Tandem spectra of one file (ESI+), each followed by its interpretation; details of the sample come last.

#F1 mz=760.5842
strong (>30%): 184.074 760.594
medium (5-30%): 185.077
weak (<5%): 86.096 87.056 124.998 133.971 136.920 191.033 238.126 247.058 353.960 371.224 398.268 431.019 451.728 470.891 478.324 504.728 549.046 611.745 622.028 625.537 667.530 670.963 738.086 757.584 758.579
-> Fragments are those of a phosphatidylcholine. Mass fits PC 34:1, C42H82NO8P, as [M+H]+. Sum composition; the individual chains are not resolved. It comes off at 314 s.

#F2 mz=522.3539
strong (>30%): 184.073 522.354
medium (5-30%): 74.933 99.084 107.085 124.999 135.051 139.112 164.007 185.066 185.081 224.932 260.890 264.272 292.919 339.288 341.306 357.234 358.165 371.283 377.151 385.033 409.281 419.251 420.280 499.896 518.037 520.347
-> Composition C26H53NO7P+; not identified further. Class: Glycerophospholipids. It comes off at 329 s.
Peak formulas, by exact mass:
- m/z 341.306 C21H41O3+
- m/z 339.288 C21H39O3+
- m/z 185.081 C9H13O4+
- m/z 184.073 C5H15NO4P+
- m/z 139.112 C9H15O+
- m/z 124.999 C2H6O4P+
- m/z 107.085 C8H11+

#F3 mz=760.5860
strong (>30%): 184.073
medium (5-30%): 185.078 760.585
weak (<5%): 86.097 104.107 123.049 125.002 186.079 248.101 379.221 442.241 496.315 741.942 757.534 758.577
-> [M+H]+ of PC 34:1, C42H82NO8P (rule-based lipid annotation). Sum composition; the individual chains are not resolved. It comes off at 338 s.
Peak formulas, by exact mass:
- m/z 760.585 C42H83NO8P+ precursor
- m/z 184.073 C5H15NO4P+

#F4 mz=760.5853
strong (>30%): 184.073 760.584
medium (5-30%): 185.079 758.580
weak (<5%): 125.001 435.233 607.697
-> Level 3: PC 34:1 | C42H82NO8P | [M+H]+. It comes off at 344 s.
Peak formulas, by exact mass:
- m/z 184.073 C5H15NO4P+

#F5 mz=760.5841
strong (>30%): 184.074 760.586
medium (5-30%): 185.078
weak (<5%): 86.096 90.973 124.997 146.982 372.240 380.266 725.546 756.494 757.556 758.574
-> PC 34:1, C42H82NO8P, [M+H]+; phosphatidylcholine by its class-specific fragments. It comes off at 345 s.
Peak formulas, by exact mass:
- m/z 760.586 C42H83NO8P+ precursor
- m/z 184.074 C5H15NO4P+

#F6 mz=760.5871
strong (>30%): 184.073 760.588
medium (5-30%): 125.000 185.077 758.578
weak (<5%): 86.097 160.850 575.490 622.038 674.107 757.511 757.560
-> Fragments are those of a phosphatidylcholine. Mass fits PC 34:1, C42H82NO8P, as [M+H]+. It comes off at 346 s.
Peak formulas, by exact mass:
- m/z 760.588 C42H83NO8P+ precursor
- m/z 184.073 C5H15NO4P+
- m/z 125.000 C2H6O4P+

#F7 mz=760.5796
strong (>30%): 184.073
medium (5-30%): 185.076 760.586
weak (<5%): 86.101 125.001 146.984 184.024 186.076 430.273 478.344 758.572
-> Likely formula C42H82NO8P ([M+H]+, ion C42H83NO8P+). Class: Glycerophospholipids. It comes off at 348 s.
Peak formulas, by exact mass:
- m/z 760.586 C42H83NO8P+ precursor
- m/z 184.073 C5H15NO4P+

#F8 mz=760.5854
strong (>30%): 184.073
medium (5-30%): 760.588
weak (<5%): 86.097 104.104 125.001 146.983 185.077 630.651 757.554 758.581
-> Lipid: PC 34:1 (C42H82NO8P, [M+H]+). It comes off at 349 s.
Peak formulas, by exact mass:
- m/z 760.588 C42H83NO8P+ precursor
- m/z 184.073 C5H15NO4P+

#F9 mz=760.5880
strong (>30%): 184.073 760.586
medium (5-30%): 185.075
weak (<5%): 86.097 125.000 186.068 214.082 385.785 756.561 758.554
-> Fragments are those of a phosphatidylcholine. Mass fits PC 34:1, C42H82NO8P, as [M+H]+. It comes off at 350 s.
Peak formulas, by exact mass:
- m/z 760.586 C42H83NO8P+ precursor
- m/z 184.073 C5H15NO4P+

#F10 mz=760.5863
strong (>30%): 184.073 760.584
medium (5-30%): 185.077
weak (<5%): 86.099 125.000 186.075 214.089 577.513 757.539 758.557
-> [M+H]+ of PC 34:1, C42H82NO8P (rule-based lipid annotation). Sum composition; the individual chains are not resolved. It comes off at 353 s.
Peak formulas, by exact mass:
- m/z 760.584 C42H83NO8P+ precursor
- m/z 184.073 C5H15NO4P+

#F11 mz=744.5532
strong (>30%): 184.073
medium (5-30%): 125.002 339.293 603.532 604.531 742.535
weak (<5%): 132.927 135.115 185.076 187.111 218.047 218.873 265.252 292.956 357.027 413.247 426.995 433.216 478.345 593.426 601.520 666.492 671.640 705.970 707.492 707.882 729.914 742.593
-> Composition C41H79NO8P+; not identified further. Class: Glycerophospholipids. It comes off at 353 s.
Peak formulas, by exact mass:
- m/z 604.531 C38H70NO4+
- m/z 603.532 C39H71O4+
- m/z 184.073 C5H15NO4P+

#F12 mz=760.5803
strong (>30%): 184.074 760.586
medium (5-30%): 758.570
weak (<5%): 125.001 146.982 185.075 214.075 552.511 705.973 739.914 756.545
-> Likely formula C42H82NO8P ([M+H]+, ion C42H83NO8P+). Class: Glycerophospholipids. It comes off at 353 s.
Peak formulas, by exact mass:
- m/z 760.586 C42H83NO8P+ precursor
- m/z 184.074 C5H15NO4P+
- m/z 125.001 C2H6O4P+

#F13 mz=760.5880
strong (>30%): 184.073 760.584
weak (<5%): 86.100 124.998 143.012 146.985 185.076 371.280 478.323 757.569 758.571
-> Lipid: PC 34:1 (C42H82NO8P, [M+H]+). It comes off at 354 s.
Peak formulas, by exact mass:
- m/z 760.584 C42H83NO8P+ precursor
- m/z 184.073 C5H15NO4P+

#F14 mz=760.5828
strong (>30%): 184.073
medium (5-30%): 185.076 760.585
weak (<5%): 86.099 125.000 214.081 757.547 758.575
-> PC 34:1, C42H82NO8P, [M+H]+; phosphatidylcholine by its class-specific fragments. It comes off at 362 s.
Peak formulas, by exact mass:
- m/z 760.585 C42H83NO8P+ precursor
- m/z 184.073 C5H15NO4P+

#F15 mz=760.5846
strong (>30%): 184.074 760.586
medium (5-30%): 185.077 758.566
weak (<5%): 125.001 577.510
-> [M+H]+ of PC 34:1, C42H82NO8P (rule-based lipid annotation). It comes off at 363 s.
Peak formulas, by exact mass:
- m/z 760.586 C42H83NO8P+ precursor
- m/z 184.074 C5H15NO4P+

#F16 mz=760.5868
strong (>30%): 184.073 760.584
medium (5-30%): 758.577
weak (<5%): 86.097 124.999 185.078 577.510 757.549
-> PC 34:1, C42H82NO8P, [M+H]+; phosphatidylcholine by its class-specific fragments. It comes off at 367 s.
Peak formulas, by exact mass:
- m/z 184.073 C5H15NO4P+

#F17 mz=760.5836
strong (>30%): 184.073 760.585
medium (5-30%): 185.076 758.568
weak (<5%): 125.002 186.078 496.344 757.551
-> [M+H]+ of PC 34:1, C42H82NO8P (rule-based lipid annotation). It comes off at 369 s.
Peak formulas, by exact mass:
- m/z 760.585 C42H83NO8P+ precursor
- m/z 184.073 C5H15NO4P+

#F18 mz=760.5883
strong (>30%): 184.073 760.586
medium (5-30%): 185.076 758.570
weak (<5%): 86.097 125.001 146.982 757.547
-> phosphatidylcholine; PC 34:1; C42H82NO8P; [M+H]+. It comes off at 370 s.
Peak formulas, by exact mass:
- m/z 760.586 C42H83NO8P+ precursor
- m/z 184.073 C5H15NO4P+

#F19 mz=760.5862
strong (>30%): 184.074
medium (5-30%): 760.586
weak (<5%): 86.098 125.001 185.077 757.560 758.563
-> Fragments are those of a phosphatidylcholine. Mass fits PC 34:1, C42H82NO8P, as [M+H]+. It comes off at 373 s.
Peak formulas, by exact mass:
- m/z 760.586 C42H83NO8P+ precursor
- m/z 184.074 C5H15NO4P+

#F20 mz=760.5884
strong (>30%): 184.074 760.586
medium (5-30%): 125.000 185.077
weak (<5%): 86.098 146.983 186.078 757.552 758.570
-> [M+H]+ of PC 34:1, C42H82NO8P (rule-based lipid annotation). It comes off at 379 s.
Peak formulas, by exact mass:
- m/z 760.586 C42H83NO8P+ precursor
- m/z 184.074 C5H15NO4P+
- m/z 125.000 C2H6O4P+

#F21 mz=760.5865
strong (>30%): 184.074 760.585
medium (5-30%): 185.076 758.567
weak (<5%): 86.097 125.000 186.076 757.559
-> Level 3: PC 34:1 | C42H82NO8P | [M+H]+. It comes off at 380 s.
Peak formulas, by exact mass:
- m/z 760.585 C42H83NO8P+ precursor
- m/z 184.074 C5H15NO4P+

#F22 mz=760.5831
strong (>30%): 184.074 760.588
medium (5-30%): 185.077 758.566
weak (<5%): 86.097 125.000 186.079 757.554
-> Lipid: PC 34:1 (C42H82NO8P, [M+H]+). It comes off at 381 s.
Peak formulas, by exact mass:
- m/z 760.588 C42H83NO8P+ precursor
- m/z 184.074 C5H15NO4P+

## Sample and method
Mass spectrometer: impact
Preparation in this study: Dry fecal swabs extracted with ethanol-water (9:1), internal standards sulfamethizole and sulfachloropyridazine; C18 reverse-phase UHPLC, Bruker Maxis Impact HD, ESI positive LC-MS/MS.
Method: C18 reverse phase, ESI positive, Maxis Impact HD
Run type: standard
Study: Malawi Legume Study
